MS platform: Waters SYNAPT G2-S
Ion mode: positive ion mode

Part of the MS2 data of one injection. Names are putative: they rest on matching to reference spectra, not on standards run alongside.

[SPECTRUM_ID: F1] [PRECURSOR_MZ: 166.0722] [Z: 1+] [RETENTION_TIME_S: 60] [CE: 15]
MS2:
107.025 | 9 "C5H3N2O+"
110.035 | 39 "C4H4N3O+"
121.051 | 5 "C5H5N4+"
124.051 | 36 "C5H6N3O+"
136.014 | 2
149.046 | 100 "C6H5N4O+"
150.047 | 6
166.072 | 45 "C6H8N5O+ precursor"
END
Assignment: Likely formula C6H7N5O ([M+H]+, ion C6H8N5O+). Likely class: Imidazopyrimidines. Estimated probability 0.99.
Structure candidates for C6H7N5O [M+H]+, most likely first: 1-Methylguanine, Cn1c(N)nc2nc[nH]c2c1=O 0.28; 7-MeG, Cn1cnc2nc(N)nc(O)c21 0.06; 2-amino-9-methanidyl-1,9-dihydropurin-9-ium-6-one, [CH2-][NH+]1C=Nc2c1nc(N)[nH]c2=O 0.05; something else 0.61

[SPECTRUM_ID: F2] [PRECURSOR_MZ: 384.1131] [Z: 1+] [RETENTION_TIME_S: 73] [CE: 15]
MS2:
110.072 | 3
135.056 | 3
136.062 | 29 "C5H6N5+"
137.059 | 3
148.062 | 20
150.053 | 3
162.077 | 48
163.076 | 9
164.081 | 3
188.055 | 19
188.060 | 12
189.057 | 2
192.050 | 21
192.055 | 8
193.055 | 2
206.070 | 10 "C13H8N3+"
207.085 | 3
215.952 | 2
234.061 | 17
252.072 | 100 "C9H10N5O4+"
253.075 | 7
384.112 | 6 "C14H18N5O8+ precursor"
END
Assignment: Formula C14H17N5O8, ion [M+H]+. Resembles S-N6-succinyladenosine (O=C(O)CC(Nc1ncnc2c1ncn2C1OC(CO)C(O)C1O)C(=O)O) but not peak for peak; possibly an isomer. Class: Nucleosides, nucleotides, and analogues > Purine nucleosides.

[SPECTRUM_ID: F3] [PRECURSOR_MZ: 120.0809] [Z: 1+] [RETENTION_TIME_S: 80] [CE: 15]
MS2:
102.047 | 29
103.055 | 100 "C8H7+"
104.057 | 16
118.067 | 10
120.082 | 29 "C8H10N+ precursor"
END
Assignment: Composition C8H10N+; not identified further. Estimated probability 1.00.

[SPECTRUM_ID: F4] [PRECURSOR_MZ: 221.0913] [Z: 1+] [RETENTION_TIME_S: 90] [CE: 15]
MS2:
103.054 | 11 "C8H7+"
104.050 | 13 "C7H6N+"
115.055 | 3
120.082 | 3
128.049 | 4 "C9H6N+"
130.065 | 100 "C9H8N+"
131.069 | 20
132.045 | 55 "C8H6NO+"
133.048 | 11
157.076 | 25 "C10H9N2+"
158.060 | 55 "C10H8NO+"
159.062 | 3
175.086 | 4
END
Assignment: Likely formula C11H12N2O3 ([M+H]+, ion C11H13N2O3+). Likely class: Indoles and derivatives. Estimated probability 0.98.
Structure candidates for C11H12N2O3 [M+H]+, most likely first: Oxindolylalanine, NC(CC1C(=O)Nc2ccccc21)C(=O)O 0.39; 2-amino-3-(3-hydroxyindol-3-yl)propanoic acid, NC(CC1(O)C=Nc2ccccc21)C(=O)O 0.05; 2-(3-amino-2-oxo-3,4-dihydro-1H-quinolin-4-yl)acetic acid, NC1C(=O)Nc2ccccc2C1CC(=O)O 0.04; NC1CC2(O)C(O)c3ccccc3N2C1=O (in silico) 0.03; something else 0.49

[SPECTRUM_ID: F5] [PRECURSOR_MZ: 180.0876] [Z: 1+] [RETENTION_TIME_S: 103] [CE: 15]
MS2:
107.061 | 4 "C6H7N2+"
108.042 | 5
108.069 | 16
109.076 | 7 "C6H9N2+"
110.035 | 45 "C4H4N3O+"
120.021 | 4
122.035 | 4 "C5H4N3O+"
122.058 | 6
124.075 | 12
135.030 | 52 "C5H3N4O+"
135.091 | 5
136.035 | 6
136.075 | 4
137.046 | 6 "C5H5N4O+"
137.072 | 7
137.082 | 10 "C6H9N4+"
147.050 | 5
147.055 | 5
154.066 | 5
163.060 | 7 "C7H7N4O+"
165.066 | 6
180.087 | 100 "C7H10N5O+ precursor"
END
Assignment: Likely formula C7H9N5O ([M+H]+, ion C7H10N5O+). Estimated probability 0.94.
Structure candidates for C7H9N5O [M+H]+, most likely first: CN(C)c1nc2nc[nH]c2c(=O)[nH]1 0.26; 8-(dimethylamino)-3,7-dihydropurin-2-one, CN(C)c1nc2[nH]c(=O)ncc2[nH]1 0.03; something else 0.71

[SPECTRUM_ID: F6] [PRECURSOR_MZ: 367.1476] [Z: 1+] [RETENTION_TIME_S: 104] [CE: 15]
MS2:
118.065 | 19 "C8H8N+"
129.070 | 41 "C10H9+"
130.065 | 41 "C9H8N+"
132.081 | 29 "C9H10N+"
143.072 | 20
144.081 | 70 "C10H10N+"
146.060 | 20 "C9H8NO+"
154.065 | 45
156.081 | 100 "C11H10N+"
157.085 | 21
160.075 | 28 "C10H10NO+"
167.072 | 21
168.080 | 48 "C12H10N+"
170.060 | 84 "C11H8NO+"
182.059 | 56 "C12H8NO+"
183.066 | 32
184.075 | 78 "C12H10NO+"
188.070 | 20 "C11H10NO2+"
202.086 | 33 "C12H12NO2+"
212.070 | 19
229.096 | 23 "C13H13N2O2+"
230.080 | 47 "C13H12NO3+"
END
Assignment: Tentative: 1-beta-D-Glucopyranosyl-L-tryptophan (C17H22N2O7, [M+H]+), NC(Cc1cn(C2OC(CO)C(O)C(O)C2O)c2ccccc12)C(=O)O, or a close isomer. Belongs to Nucleosides, nucleotides, and analogues > Nucleoside and nucleotide analogues.

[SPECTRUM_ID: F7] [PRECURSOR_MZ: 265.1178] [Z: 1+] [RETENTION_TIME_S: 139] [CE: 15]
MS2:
129.066 | 5 "C5H9N2O2+"
130.050 | 100 "C5H8NO3+"
131.053 | 6
136.076 | 11 "C8H10NO+"
147.077 | 3
END
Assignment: Best structure, with high confidence: Phenylacetylglutamine, NC(=O)CCC(NC(=O)Cc1ccccc1)C(=O)O (C13H16N2O4, [M+H]+). Likely class: Carboxylic acids and derivatives. Estimated probability 0.94.
Structure candidates for C13H16N2O4 [M+H]+, most likely first: Phenylacetylglutamine, NC(=O)CCC(NC(=O)Cc1ccccc1)C(=O)O 0.94; something else 0.06

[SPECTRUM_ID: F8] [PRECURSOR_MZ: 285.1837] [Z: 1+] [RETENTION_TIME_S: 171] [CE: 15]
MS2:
105.069 | 23 "C8H9+"
128.063 | 18
129.070 | 31 "C10H9+"
131.085 | 46 "C10H11+"
141.070 | 42 "C11H9+"
142.076 | 27
143.085 | 30 "C11H11+"
145.101 | 29 "C11H13+"
153.069 | 17 "C12H9+"
155.085 | 52 "C12H11+"
157.101 | 47 "C12H13+"
159.115 | 20
168.092 | 23
169.101 | 42 "C13H13+"
181.102 | 18 "C14H13+"
183.117 | 100 "C14H15+"
195.116 | 24 "C15H15+"
197.132 | 47 "C15H17+"
211.147 | 24 "C16H19+"
229.097 | 43
239.179 | 72 "C18H23+"
285.184 | 38 "C19H25O2+ precursor"
END
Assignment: Composition C19H25O2+; not identified further. Estimated probability 1.00.

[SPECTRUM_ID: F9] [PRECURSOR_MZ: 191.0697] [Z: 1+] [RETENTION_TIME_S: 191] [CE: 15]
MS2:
102.047 | 44
103.054 | 21 "C8H7+"
105.033 | 36 "C7H5O+"
117.034 | 35 "C8H5O+"
118.042 | 23
119.049 | 74 "C8H7O+"
119.072 | 10
120.056 | 28
120.083 | 16
123.045 | 14 "C7H7O2+"
132.058 | 99
133.028 | 47 "C8H5O2+"
133.066 | 15 "C9H9O+"
134.031 | 11
135.081 | 14 "C9H11O+"
147.044 | 93 "C9H7O2+"
148.052 | 80
149.052 | 14
160.052 | 31
163.075 | 100 "C10H11O2+"
164.076 | 20
191.070 | 54 "C11H11O3+ precursor"
END
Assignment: Level 4: C11H11O3+.

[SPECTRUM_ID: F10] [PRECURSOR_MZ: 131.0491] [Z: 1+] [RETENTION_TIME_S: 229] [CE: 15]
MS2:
102.050 | 2
103.054 | 100 "C8H7+"
104.058 | 14
131.048 | 7 "C9H7O+ precursor"
END
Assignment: Composition C9H7O+; not identified further. Estimated probability 0.99.
Structure candidates for C9H8O2 [M+H-H2O]+, most likely first: Cinnamic acid, O=C(O)C=Cc1ccccc1 0.20; something else 0.80

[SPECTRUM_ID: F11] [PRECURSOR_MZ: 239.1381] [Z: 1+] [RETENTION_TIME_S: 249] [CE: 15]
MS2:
106.066 | 2
117.070 | 5 "C9H9+"
118.067 | 6 "C8H8N+"
119.072 | 4
132.080 | 3
134.096 | 100 "C9H12N+"
135.100 | 11
END
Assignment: Likely formula C12H18N2O3 ([M+H]+, ion C12H19N2O3+). Likely class: Carboxylic acids and derivatives. Estimated probability 0.97.
Structure candidates for C12H18N2O3 [M+H]+, most likely first: CC(=O)NC(CCCCn1cccc1)C(=O)O (in silico) 0.21; something else 0.79

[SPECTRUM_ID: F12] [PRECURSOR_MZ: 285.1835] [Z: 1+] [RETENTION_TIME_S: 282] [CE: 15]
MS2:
105.070 | 52 "C8H9+"
117.070 | 25 "C9H9+"
128.062 | 45
129.070 | 74 "C10H9+"
131.086 | 54 "C10H11+"
141.070 | 45 "C11H9+"
142.077 | 51
143.085 | 66 "C11H11+"
145.102 | 46 "C11H13+"
153.069 | 31 "C12H9+"
155.086 | 80 "C12H11+"
156.090 | 35
157.102 | 45 "C12H13+"
159.118 | 33 "C12H15+"
168.092 | 34
169.101 | 79 "C13H13+"
183.116 | 78 "C14H15+"
185.133 | 25 "C14H17+"
197.132 | 47 "C15H17+"
229.122 | 25 "C15H17O2+"
239.178 | 100 "C18H23+"
285.183 | 35 "C19H25O2+ precursor"
END
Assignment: Composition C19H25O2+; not identified further. Estimated probability 1.00.

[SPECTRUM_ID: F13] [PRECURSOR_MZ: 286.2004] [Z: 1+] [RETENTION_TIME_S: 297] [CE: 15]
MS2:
102.089 | 2
107.086 | 1
117.071 | 2
125.096 | 9 "C8H13O+"
129.079 | 9
131.086 | 2
132.907 | 2
137.064 | 1
144.102 | 71 "C7H14NO2+"
145.104 | 6
146.105 | 2
156.096 | 2
169.101 | 2
209.873 | 2
212.870 | 2
227.128 | 35 "C12H19O4+"
227.886 | 2
228.131 | 4
236.159 | 2
286.200 | 100 "C15H28NO4+ precursor"
END
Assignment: Composition C15H28NO4+; not identified further. Likely class: Fatty Acyls. Estimated probability 0.99.

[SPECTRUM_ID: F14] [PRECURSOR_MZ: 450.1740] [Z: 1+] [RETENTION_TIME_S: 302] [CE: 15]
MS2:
105.070 | 3
115.054 | 14 "C9H7+"
119.050 | 3
123.044 | 12 "C7H7O2+"
133.065 | 10 "C9H9O+"
143.049 | 5 "C10H7O+"
147.044 | 12 "C9H7O2+"
151.099 | 3
152.107 | 7 "C9H14NO+"
161.060 | 13 "C10H9O2+"
171.044 | 11 "C11H7O2+"
189.054 | 79 "C11H9O3+"
190.058 | 11
274.143 | 100 "C16H20NO3+"
275.146 | 21
450.174 | 24 "C22H28NO9+ precursor"
END
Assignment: Likely formula C22H27NO9 ([M+H]+, ion C22H28NO9+). Likely class: Organooxygen compounds. Estimated probability 0.99.
Structure candidates for C22H27NO9 [M+H]+, most likely first: O=C(O)C1OC(Oc2cc(C=CC=CC(=O)N3CCCCC3)ccc2O)C(O)C(O)C1O 0.17; O=C(O)C1OC(Oc2ccc(C=CC=CC(=O)N3CCCCC3)cc2O)C(O)C(O)C1O (in silico) 0.06; something else 0.77

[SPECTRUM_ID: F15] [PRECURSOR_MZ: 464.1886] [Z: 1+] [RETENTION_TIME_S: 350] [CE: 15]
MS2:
115.055 | 9 "C9H7+"
137.060 | 15 "C8H9O2+"
143.049 | 6 "C10H7O+"
152.107 | 3
160.052 | 6
161.059 | 3
171.044 | 8 "C11H7O2+"
175.075 | 5 "C11H11O2+"
188.046 | 5
203.070 | 100 "C12H11O3+"
204.073 | 12
288.158 | 47 "C17H22NO3+"
289.161 | 9
464.188 | 4 "C23H30NO9+ precursor"
END
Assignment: Likely formula C23H29NO9 ([M+H]+, ion C23H30NO9+). Likely class: Organooxygen compounds. Estimated probability 0.95.
Structure candidates for C23H29NO9 [M+H]+, most likely first: COc1cc(C=CC=CC(=O)N2CCCCC2)ccc1OC1OC(C(=O)O)C(O)C(O)C1O (in silico) 0.21; COc1ccc(C=CC=CC(=O)N2CCCCC2)cc1OC1OC(C(=O)O)C(O)C(O)C1O (in silico) 0.03; something else 0.76

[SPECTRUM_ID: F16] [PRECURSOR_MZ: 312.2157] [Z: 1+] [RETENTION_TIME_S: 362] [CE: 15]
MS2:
105.071 | 5 "C8H9+"
107.086 | 2
121.102 | 2
123.117 | 94 "C9H15+"
124.120 | 10
129.079 | 3
133.102 | 5 "C10H13+"
144.102 | 17 "C7H14NO2+"
145.100 | 2
151.112 | 11 "C10H15O+"
169.123 | 3
253.142 | 25 "C14H21O4+"
254.148 | 4
312.216 | 100 "C17H30NO4+ precursor"
END
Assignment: Composition C17H30NO4+; not identified further. Estimated probability 0.93.
Structure candidates for C17H29NO4 [M+H]+, most likely first: CC(C)=CCCC(C)=CC(=O)OC(CC(=O)[O-])C[N+](C)(C)C 0.23; something else 0.77

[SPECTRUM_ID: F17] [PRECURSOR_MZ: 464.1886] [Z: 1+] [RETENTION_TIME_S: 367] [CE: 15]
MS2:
115.054 | 8 "C9H7+"
137.060 | 17 "C8H9O2+"
143.049 | 7 "C10H7O+"
147.080 | 2
160.052 | 7
161.059 | 4
171.044 | 6 "C11H7O2+"
175.075 | 7 "C11H11O2+"
188.046 | 3
203.070 | 100 "C12H11O3+"
204.073 | 11
288.159 | 67 "C17H22NO3+"
289.161 | 11
464.189 | 4 "C23H30NO9+ precursor"
END
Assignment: Likely formula C23H29NO9 ([M+H]+, ion C23H30NO9+). Likely class: Organooxygen compounds. Estimated probability 0.96.
Structure candidates for C23H29NO9 [M+H]+, most likely first: COc1cc(C=CC=CC(=O)N2CCCCC2)ccc1OC1OC(C(=O)O)C(O)C(O)C1O (in silico) 0.21; COc1ccc(C=CC=CC(=O)N2CCCCC2)cc1OC1OC(C(=O)O)C(O)C(O)C1O (in silico) 0.03; something else 0.76

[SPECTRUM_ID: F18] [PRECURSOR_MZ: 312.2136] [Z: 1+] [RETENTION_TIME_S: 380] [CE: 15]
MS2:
105.070 | 25 "C8H9+"
107.050 | 7 "C7H7O+"
107.086 | 17 "C8H11+"
108.054 | 5
109.101 | 65 "C8H13+"
110.104 | 20
122.105 | 10
123.081 | 4 "C8H11O+"
123.116 | 22 "C9H15+"
124.122 | 6
131.083 | 5
133.101 | 30 "C10H13+"
137.092 | 6
137.096 | 18 "C9H13O+"
144.101 | 42 "C7H14NO2+"
145.103 | 7
151.112 | 35 "C10H15O+"
162.112 | 4 "C7H16NO3+"
169.122 | 7 "C10H17O2+"
253.141 | 22
254.144 | 5
312.215 | 100 "C17H30NO4+ precursor"
END
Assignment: Composition C17H30NO4+; not identified further. Likely class: Fatty Acyls. Estimated probability 0.98.

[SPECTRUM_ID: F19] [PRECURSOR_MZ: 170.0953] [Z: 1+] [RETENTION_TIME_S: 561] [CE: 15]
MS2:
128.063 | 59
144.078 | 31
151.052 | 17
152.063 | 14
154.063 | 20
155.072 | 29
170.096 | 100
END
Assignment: Composition C12H12N+; not identified further. Estimated probability 0.98.
